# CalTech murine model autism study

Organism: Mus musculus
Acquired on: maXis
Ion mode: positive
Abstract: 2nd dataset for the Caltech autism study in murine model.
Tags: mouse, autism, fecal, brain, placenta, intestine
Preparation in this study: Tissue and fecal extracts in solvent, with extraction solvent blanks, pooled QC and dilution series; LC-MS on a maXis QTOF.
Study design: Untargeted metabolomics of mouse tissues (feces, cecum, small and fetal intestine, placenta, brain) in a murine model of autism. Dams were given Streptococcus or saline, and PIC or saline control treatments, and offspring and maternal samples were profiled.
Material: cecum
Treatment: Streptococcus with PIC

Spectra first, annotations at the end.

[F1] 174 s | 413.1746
+++ (> 20 %) | 149.074 [C5H13N2OS+],206.080 [C11H12NO3+],283.112 [C13H19N2O3S+ (loss of C6H10O3)],395.163 [C19H27N2O5S+ (loss of H2O)]
++ (5–20 %) | 107.049 [C7H7O+],132.049 [C5H10NOS+],136.076 [C8H10NO+],284.116,411.245
+ (≤ 5 %) | 120.045,159.057,164.073,212.074,266.082,285.112,396.165,411.213,413.171 [C19H29N2O6S+ precursor]
[F2] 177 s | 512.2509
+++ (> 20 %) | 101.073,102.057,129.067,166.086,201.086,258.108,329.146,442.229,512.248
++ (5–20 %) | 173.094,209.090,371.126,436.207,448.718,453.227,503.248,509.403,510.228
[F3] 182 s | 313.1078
+++ (> 20 %) | 225.091 [C15H13O2+ (loss of C3H4O3)],249.091 [C17H13O2+ (loss of CH2O2 + H2O)],267.102 [C17H15O3+ (loss of CH2O2)],295.097 [C18H15O4+ (loss of H2O)]
++ (5–20 %) | 173.063,182.071,207.080 [C15H11O+ (loss of C3H6O4)],210.068,221.098,239.106 [C16H15O2+ (loss of C2H2O3)],253.089,268.107,271.098 [C16H15O4+ (loss of C2H2O)],277.086 [C18H13O3+ (loss of 2 H2O)],296.100,313.106 [C18H17O5+ precursor]
+ (≤ 5 %) | 211.070,254.089
[F4] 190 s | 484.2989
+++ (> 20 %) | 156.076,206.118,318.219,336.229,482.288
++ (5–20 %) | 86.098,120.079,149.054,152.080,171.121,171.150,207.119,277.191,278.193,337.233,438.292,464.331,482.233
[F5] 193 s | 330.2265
+++ (> 20 %) | 127.113 [C8H15O+],149.059 [C9H9O2+ (loss of C8H23NO3)],330.228 [C17H32NO5+ precursor]
++ (5–20 %) | 85.030,86.098,109.101 [C8H13+],131.047,133.100 [C10H13+ (loss of C7H19NO5)],145.051,147.046,159.113,169.083,265.099,285.139,301.090,311.097,311.199,328.261
[F6] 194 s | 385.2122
+++ (> 20 %) | 220.133 [C13H18NO2+ (loss of C9H11NO2)],237.160 [C13H21N2O2+ (loss of C9H8O2)],385.212 [C22H29N2O4+ precursor]
++ (5–20 %) | 121.065 [C8H9O+],149.060 [C9H9O2+],221.138,383.202
+ (≤ 5 %) | 86.098,131.091,150.064,189.106,219.151,220.097 [C12H14NO3+ (loss of C10H15NO)],237.125 [C12H17N2O3+ (loss of C10H12O)],238.162,347.183,366.254,367.202 [C22H27N2O3+ (loss of H2O)]
[F7] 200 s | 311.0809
+++ (> 20 %) | 311.081 [C12H15N4O4S+ precursor]
++ (5–20 %) | 156.011 [C6H6NO2S+ (loss of C6H9N3O2)],156.077 [C6H10N3O2+ (loss of C6H5NO2S)]
+ (≤ 5 %) | 92.051,108.045 [C6H6NO+],109.065,154.061 [C6H8N3O2+ (loss of C6H7NO2S)],155.071 [C8H11O3+ (loss of C4H4N4OS)],157.083,173.058,218.022 [C6H8N3O4S+ (loss of C6H7N)],230.080,236.032,245.103 [C12H13N4O2+ (loss of H2O2S)],291.198,293.211,294.211,295.097
[F8] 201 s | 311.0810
+++ (> 20 %) | 156.077 [C6H10N3O2+ (loss of C6H5NO2S)],311.081 [C12H15N4O4S+ precursor]
++ (5–20 %) | 156.012 [C6H6NO2S+ (loss of C6H9N3O2)]
+ (≤ 5 %) | 92.052 [C3H10NS+],95.086,108.045 [C6H6NO+],154.063,155.067,157.014,218.021,245.103 [C12H13N4O2+ (loss of H2O2S)],268.796,291.194,291.740,292.196,293.204,301.734,302.236
[F9] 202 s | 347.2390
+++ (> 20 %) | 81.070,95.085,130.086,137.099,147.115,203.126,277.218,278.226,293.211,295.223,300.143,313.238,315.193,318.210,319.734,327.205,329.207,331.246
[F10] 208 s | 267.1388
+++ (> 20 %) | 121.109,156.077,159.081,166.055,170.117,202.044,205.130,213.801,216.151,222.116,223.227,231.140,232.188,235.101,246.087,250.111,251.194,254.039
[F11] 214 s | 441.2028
+++ (> 20 %) | 145.029 [C9H5O2+],177.055 [C10H9O3+ feruloyl acylium],265.155 [C14H21N2O3+ from *NCCCCNC(=O)C=Cc1ccc(O)c(OC)c1],441.204 [C24H29N2O6+ precursor]
++ (5–20 %) | 117.034 [C8H5O+],178.059
+ (≤ 5 %) | 146.031,149.060 [C9H9O2+ from *C=Cc1ccc(O)c(OC)c1],179.065,248.127 [C14H18NO3+ from *CCCCNC(=O)C=Cc1ccc(O)c(OC)c1],249.132,266.158,291.136
[F12] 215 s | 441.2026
+++ (> 20 %) | 145.029 [C9H5O2+],177.055 [C10H9O3+ feruloyl acylium],265.155 [C14H21N2O3+ from *NCCCCNC(=O)C=Cc1ccc(O)c(OC)c1],441.202 [C24H29N2O6+ precursor]
++ (5–20 %) | 178.058
+ (≤ 5 %) | 117.034 [C8H5O+],134.036,146.032,149.061 [C9H9O2+ from *C=Cc1ccc(O)c(OC)c1],247.143,248.129 [C14H18NO3+ from *CCCCNC(=O)C=Cc1ccc(O)c(OC)c1],266.159,291.136 [C20H19O2+ (loss of C4H10N2O4)]

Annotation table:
F1 (413.1746): Likely formula C19H28N2O6S ([M+H]+, ion C19H29N2O6S+).
Candidates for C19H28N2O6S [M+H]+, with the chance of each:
- CC(C)(CO)C(O)C(=O)NCCC(=O)NCCSC(=O)Cc1ccc(O)cc1 (in silico): 19%
- something else: 81%
F2 (512.2509): No confident match or formula.
F3 (313.1078): Composition C18H17O5+; not identified further.
F4 (484.2989): No annotation.
F5 (330.2265): [M+H]+ of CAR 10:1;O, C17H31NO5 (rule-based lipid annotation). The places of the oxygens and of any double bond are not determined.
F6 (385.2122): Composition C22H29N2O4+; not identified further.
F7 (311.0809): Level 2: Sulfadimethoxine | C12H14N4O4S | [M+H]+ | O=S(=O)(Nc1cc(OC)nc(OC)n1)c1ccc(N)cc1 Ambiguous: Sulfadoxine (COc1ncnc(NS(=O)(=O)c2ccc(N)cc2)c1OC) fits too. Belongs to Benzenoids / Benzene and substituted derivatives.
F8 (311.0810): Level 3: C12H14N4O4S | [M+H]+ | Sulfadimethoxine or isomer | COc1cc(NS(=O)(=O)c2ccc(N)cc2)nc(OC)n1 Ambiguous: Sulfadoxine (COc1ncnc(NS(=O)(=O)c2ccc(N)cc2)c1OC) fits too.
F9 (347.2390): No annotation.
F10 (267.1388): Unassigned.
F11 (441.2028): C24H28N2O6, seen as [M+H]+. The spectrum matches Diferuloyl putrescine, COc1cc(C=CC(=O)NCCCCNC(=O)C=Cc2ccc(O)c(OC)c2)ccc1O (MSI level 2). No standard was run, so an isomer is possible.
F12 (441.2026): Putatively Diferuloyl putrescine (C24H28N2O6, [M+H]+): COc1cc(C=CC(=O)NCCCCNC(=O)C=Cc2ccc(O)c(OC)c2)ccc1O A positional isomer or stereoisomer could give the same spectrum. Compound class: Phenols.
